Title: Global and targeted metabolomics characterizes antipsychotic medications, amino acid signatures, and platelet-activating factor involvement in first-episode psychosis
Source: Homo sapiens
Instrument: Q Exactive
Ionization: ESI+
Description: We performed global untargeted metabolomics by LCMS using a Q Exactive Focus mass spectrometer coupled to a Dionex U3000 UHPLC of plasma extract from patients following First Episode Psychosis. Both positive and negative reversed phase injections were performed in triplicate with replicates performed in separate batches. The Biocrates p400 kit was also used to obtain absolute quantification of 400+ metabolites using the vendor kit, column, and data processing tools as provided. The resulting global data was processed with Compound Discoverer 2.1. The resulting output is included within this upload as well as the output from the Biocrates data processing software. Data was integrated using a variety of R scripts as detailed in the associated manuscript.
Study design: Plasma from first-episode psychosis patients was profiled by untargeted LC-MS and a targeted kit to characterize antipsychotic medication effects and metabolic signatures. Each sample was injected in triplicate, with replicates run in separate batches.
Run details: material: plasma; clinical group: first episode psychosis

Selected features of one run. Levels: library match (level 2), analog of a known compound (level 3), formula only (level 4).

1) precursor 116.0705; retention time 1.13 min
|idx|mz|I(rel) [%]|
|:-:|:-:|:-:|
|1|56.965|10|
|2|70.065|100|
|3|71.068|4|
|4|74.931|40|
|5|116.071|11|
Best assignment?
C5H10NO2+; most likely C5H9NO2 as [M+H]+. No structure assigned. Class: Carboxylic acids and derivatives. Confidence 0.97.
Possible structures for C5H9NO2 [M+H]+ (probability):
- 38% Proline, O=C(O)C1CCCN1
- 6% 2-amino-3-methylbut-3-enoic acid, C=C(C)C(N)C(=O)O
- 5% Allylglycine, C=CCC(N)C(=O)O
- 51% other

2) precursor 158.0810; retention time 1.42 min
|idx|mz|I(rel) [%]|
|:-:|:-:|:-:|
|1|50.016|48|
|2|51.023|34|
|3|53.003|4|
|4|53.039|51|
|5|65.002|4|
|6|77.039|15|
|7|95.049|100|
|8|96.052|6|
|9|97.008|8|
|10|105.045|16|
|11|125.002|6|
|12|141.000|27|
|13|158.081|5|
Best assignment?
Ion formula C7H12NO3+; adduct and structure open. Confidence 0.97.

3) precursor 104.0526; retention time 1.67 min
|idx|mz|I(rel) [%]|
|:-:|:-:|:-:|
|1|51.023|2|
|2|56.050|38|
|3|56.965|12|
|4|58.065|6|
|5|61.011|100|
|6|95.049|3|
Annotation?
C4H10NS+; most likely C4H9NS as [M+H]+. No structure assigned. Confidence 0.97.
Possible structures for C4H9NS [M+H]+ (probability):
- 15% CSCCC=N (in silico)
- 8% 1-(methylsulfanylmethyl)aziridine, CSCN1CC1
- 7% N-(methylsulfanylmethyl)ethenamine, C=CNCSC
- 70% other

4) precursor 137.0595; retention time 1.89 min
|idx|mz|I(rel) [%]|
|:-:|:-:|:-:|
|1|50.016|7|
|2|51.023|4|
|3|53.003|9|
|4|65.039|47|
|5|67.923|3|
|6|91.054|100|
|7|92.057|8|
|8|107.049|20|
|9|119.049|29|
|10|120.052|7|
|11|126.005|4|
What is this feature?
C8H9O2+; most likely C8H8O2 as [M+H]+. No structure assigned. Confidence 0.80.
Possible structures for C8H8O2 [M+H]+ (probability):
- 16% 3,4-Dihydroxystyrene, C=Cc1ccc(O)c(O)c1
- 4% 2-hydroxy-3-methylcyclohepta-2,4,6-trien-1-one, Cc1ccccc(=O)c1O
- 3% 2'-Hydroxyacetophenone, CC(=O)c1ccccc1O
- 3% Phenylacetic acid, O=C(O)Cc1ccccc1
- 74% other

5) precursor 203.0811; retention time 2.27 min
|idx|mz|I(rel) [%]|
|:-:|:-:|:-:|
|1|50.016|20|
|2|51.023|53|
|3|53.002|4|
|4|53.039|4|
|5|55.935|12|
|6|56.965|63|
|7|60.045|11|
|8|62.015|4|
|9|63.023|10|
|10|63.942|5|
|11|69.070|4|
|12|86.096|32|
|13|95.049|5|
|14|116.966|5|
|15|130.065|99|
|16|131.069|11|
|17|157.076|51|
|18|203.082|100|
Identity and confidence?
Ion formula C11H11N2O2+; adduct and structure open. Confidence 0.96.

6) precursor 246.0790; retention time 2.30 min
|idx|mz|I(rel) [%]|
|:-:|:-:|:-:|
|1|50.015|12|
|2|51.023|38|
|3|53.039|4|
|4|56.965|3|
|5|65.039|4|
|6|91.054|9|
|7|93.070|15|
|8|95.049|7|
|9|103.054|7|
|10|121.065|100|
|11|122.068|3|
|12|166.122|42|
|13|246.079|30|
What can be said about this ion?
C10H16NO4S+; most likely C10H15NO4S as [M+H]+. No structure assigned. Class: Organic sulfuric acids and derivatives. Confidence 0.93.
Possible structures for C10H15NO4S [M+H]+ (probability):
- 22% CN(C)CCc1ccc(OS(=O)(=O)O)cc1 (in silico)
- 78% other

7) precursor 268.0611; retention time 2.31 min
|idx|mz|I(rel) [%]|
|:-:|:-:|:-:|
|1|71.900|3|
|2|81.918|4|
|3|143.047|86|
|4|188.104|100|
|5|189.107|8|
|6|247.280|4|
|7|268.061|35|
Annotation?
Ion formula C10H15NNaO4S+; adduct and structure open. Class: Organic sulfuric acids and derivatives. Confidence 0.98.

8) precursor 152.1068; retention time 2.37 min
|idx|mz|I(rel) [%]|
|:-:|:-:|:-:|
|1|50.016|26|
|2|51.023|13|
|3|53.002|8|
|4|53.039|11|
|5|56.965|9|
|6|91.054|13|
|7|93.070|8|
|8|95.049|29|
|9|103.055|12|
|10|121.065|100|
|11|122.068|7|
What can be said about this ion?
Ion formula C9H14NO+; adduct and structure open. Confidence 0.99.

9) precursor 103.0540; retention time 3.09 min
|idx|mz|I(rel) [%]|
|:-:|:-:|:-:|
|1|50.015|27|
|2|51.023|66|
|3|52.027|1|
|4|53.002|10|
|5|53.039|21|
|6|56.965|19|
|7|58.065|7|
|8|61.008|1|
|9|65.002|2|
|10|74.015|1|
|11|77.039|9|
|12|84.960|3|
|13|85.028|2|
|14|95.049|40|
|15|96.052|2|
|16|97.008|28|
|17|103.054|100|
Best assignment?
Fragments: 77.039 C6H5+, 53.039 C4H5+, 51.023 C4H3+. Ion formula C8H7+; adduct and structure open. Confidence 0.98.

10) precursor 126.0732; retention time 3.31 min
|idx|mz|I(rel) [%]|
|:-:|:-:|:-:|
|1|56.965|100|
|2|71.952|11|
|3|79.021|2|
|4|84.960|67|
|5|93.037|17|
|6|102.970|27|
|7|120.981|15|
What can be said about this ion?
Not annotated.

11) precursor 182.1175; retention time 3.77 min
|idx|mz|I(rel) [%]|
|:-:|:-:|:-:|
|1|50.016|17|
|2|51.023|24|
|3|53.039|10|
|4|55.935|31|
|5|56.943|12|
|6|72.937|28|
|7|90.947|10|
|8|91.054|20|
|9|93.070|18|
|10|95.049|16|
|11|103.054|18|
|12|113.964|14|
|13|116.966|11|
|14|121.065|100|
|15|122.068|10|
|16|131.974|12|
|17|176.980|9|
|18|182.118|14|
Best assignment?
Ion formula C10H16NO2+; adduct and structure open. Confidence 0.99.

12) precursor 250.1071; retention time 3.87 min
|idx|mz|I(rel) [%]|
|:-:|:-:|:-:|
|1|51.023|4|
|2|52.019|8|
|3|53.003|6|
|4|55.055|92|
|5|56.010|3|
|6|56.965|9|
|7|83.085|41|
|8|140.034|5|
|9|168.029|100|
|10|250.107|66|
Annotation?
Ion formula probably C13H16NO4+. Confidence 0.59.

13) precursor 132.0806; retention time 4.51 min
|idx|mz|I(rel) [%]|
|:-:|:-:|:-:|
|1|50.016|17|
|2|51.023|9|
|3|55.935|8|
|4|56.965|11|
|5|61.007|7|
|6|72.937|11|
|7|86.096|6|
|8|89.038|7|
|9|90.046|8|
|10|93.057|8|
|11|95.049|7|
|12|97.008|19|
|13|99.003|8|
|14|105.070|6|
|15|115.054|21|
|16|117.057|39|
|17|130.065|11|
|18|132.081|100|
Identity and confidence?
Ion formula C9H10N+; adduct and structure open. Confidence 1.00.

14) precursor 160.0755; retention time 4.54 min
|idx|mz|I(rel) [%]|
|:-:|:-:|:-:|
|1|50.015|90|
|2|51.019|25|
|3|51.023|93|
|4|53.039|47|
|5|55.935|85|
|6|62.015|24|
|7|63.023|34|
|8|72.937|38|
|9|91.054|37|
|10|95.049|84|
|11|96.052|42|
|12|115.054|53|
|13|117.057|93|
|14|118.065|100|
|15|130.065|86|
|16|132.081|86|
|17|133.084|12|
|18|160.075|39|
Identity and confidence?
Fragments: 132.081 C9H10N+, 130.065 C9H8N+, 118.065 C8H8N+, 51.023 C4H3+. C10H10NO+; most likely C10H9NO as [M+H]+. No structure assigned. Confidence 0.94.
Possible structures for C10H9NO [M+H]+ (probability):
- 12% Indole-3-acetaldehyde, O=CCc1c[nH]c2ccccc12
- 88% other

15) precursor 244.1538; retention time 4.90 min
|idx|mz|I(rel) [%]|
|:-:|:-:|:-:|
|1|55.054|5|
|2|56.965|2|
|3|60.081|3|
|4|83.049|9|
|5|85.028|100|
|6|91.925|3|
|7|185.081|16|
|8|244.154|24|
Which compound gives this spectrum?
The precursor loses C3H9N (trimethylamine) to 185.081. Characteristic ions: 85.028 acylcarnitine marker. Lipid CAR 5:1 (C12H22NO4, [M]+), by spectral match.

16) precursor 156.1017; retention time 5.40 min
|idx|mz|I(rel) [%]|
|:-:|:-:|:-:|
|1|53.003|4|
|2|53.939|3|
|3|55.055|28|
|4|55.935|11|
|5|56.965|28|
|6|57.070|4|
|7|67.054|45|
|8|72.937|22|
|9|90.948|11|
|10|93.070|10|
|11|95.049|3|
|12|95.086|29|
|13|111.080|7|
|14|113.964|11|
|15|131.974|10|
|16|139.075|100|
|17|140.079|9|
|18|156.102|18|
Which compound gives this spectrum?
Ion formula C8H14NO2+; adduct and structure open. Confidence 0.99.

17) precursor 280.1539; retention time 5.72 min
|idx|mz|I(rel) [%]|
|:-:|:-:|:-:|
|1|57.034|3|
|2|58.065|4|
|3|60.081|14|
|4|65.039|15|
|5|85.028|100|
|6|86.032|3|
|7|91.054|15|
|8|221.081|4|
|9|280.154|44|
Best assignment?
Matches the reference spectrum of Phenylacetyl-carnitine. Formula C15H22NO4, ion [M]+, structure C(C(=O)O)C(C[N+](C)(C)C)OC(=O)Cc1ccccc1.

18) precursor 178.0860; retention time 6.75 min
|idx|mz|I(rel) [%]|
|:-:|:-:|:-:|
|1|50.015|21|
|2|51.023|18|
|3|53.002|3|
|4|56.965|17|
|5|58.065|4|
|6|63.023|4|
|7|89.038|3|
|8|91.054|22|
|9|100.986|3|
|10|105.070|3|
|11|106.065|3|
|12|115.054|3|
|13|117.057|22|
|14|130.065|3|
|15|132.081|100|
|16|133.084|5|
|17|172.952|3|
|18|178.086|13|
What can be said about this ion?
C10H12NO2+; most likely C10H11NO2 as [M+H]+. No structure assigned. Confidence 0.96.

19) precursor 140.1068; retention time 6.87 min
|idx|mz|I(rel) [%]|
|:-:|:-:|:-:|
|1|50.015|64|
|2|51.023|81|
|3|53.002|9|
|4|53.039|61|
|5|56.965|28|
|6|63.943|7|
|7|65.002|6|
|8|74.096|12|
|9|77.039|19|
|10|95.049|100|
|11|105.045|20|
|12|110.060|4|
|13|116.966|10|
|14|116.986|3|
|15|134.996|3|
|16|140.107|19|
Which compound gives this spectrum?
Ion formula C8H14NO+; adduct and structure open. Confidence 0.95.

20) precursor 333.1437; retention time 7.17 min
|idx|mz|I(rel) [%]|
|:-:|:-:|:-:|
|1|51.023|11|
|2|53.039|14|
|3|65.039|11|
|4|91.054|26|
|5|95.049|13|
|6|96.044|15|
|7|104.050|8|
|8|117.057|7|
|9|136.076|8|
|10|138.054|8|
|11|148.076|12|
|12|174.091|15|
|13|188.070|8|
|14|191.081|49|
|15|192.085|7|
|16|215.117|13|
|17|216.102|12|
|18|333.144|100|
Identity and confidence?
Ion formula C17H21N2O5+; adduct and structure open. Confidence 0.94.
Possible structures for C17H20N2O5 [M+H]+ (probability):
- 15% Cc1ccc2c(c1)N1C(=O)OCC1CCN(C(=O)CCC(=O)O)C2
- 85% other

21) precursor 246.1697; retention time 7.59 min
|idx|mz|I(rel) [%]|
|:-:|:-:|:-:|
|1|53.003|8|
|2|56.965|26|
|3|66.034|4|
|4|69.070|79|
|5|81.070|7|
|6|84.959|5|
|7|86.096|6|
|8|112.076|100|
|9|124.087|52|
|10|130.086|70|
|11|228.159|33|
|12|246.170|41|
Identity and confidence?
Fragment formulas: 228.159 C12H22NO3+, 130.086 C6H12NO2+, 112.076 C6H10NO+, 81.070 C6H9+, 69.070 C5H9+, 53.003 C3HO+. Ion formula C12H24NO4+; adduct and structure open. Class: Piperidines. Confidence 1.00.

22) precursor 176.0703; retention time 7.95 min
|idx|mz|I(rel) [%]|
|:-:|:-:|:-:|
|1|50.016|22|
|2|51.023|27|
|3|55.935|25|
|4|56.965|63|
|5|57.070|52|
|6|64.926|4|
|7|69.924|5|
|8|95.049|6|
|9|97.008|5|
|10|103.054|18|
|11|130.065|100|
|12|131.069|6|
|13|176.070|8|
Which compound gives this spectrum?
C10H10NO2+; most likely C10H9NO2 as [M+H]+. No structure assigned. Confidence 0.98.
Possible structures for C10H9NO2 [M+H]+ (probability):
- 39% Indole-3-acetic acid, O=C(O)Cc1c[nH]c2ccccc12
- 61% other

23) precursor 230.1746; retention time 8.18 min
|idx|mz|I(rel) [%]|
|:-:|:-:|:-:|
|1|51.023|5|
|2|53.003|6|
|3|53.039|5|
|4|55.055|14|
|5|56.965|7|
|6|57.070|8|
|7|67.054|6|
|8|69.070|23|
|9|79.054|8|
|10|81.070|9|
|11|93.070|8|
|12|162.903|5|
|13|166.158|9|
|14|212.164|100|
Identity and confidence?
C12H24NO3+; most likely C12H23NO3 as [M+H]+. No structure assigned. Confidence 0.94.

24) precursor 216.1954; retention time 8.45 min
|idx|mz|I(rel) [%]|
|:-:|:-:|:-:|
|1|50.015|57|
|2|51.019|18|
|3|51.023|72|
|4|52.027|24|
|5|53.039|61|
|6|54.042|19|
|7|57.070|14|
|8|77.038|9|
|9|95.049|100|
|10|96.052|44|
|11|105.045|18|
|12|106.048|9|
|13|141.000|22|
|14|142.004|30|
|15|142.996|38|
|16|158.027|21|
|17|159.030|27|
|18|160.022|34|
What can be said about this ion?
Ion formula C12H26NO2+; adduct and structure open. This ion alone may not settle the call. Confidence 0.96.

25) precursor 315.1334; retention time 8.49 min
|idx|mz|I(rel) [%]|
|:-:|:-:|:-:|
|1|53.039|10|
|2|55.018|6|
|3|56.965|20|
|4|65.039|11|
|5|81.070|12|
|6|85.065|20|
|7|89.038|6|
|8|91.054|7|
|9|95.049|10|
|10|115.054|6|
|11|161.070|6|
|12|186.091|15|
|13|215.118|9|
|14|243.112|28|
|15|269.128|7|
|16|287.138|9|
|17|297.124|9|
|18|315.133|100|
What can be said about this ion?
Main product ions: 243.112 C14H15N2O2+, 85.065 C5H9O+. Ion formula C17H19N2O4+; adduct and structure open. Confidence 0.98.

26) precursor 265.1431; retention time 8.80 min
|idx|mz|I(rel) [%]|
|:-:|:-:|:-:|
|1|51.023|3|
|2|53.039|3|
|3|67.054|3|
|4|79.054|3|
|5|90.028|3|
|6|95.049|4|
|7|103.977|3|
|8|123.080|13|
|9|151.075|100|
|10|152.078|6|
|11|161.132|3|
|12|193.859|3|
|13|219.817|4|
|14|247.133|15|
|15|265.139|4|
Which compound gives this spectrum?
Fragments: 247.133 C15H19O3+, 151.075 C9H11O2+, 123.080 C8H11O+. Ion formula C15H21O4+; adduct and structure open. Class: Benzopyrans. Confidence 1.00.

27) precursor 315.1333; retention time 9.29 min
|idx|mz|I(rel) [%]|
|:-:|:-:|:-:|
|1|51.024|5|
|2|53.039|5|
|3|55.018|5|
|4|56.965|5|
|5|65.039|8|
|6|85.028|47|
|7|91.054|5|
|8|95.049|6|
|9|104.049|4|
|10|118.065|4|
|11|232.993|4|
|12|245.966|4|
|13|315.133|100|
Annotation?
Assigned ions: 85.028 C4H5O2+, 65.039 C5H5+. Ion formula C17H19N2O4+; adduct and structure open. Confidence 0.98.

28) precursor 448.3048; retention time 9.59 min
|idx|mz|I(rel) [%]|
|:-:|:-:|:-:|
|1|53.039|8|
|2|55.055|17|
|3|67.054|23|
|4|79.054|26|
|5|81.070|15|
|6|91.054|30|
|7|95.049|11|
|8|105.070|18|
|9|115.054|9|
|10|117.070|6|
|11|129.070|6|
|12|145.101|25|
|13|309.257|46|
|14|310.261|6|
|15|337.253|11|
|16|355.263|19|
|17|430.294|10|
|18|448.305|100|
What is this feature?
Ion formula C26H42NO5+; adduct and structure open. Confidence 0.99.

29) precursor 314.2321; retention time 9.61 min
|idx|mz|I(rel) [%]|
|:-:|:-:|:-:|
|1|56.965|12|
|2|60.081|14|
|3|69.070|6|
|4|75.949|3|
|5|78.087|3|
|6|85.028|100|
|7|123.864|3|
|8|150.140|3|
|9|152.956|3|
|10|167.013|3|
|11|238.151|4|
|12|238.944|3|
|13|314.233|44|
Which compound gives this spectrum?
Ion formula C17H32NO4+; adduct and structure open. Confidence 1.00.
